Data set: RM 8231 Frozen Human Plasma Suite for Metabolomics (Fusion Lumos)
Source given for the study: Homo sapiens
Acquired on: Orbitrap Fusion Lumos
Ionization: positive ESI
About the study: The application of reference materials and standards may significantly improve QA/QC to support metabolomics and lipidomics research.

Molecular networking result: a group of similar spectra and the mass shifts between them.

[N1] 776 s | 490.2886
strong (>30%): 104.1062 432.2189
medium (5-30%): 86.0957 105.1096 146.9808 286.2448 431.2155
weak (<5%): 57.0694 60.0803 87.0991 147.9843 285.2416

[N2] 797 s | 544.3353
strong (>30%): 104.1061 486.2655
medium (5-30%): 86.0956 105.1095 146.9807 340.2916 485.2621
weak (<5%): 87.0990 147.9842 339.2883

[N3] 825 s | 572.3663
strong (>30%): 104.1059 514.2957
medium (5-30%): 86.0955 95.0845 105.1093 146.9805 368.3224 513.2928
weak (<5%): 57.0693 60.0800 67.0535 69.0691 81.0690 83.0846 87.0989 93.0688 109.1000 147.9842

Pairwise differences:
N2 - N1: 54.0467 (+C4H6)
N3 - N2: 28.0310 (+C2H4)

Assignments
N2: C26H52NNaO7P+; most likely C26H52NO7P as [M+Na]+. No structure assigned.
N1: Lipid LPC 14:0 (C22H46NO7P, [M+Na]+), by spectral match.
N3: C28H56NNaO7P+; most likely C28H56NO7P as [M+Na]+. No structure assigned. Likely class: Glycerophospholipids. (p = 0.96)
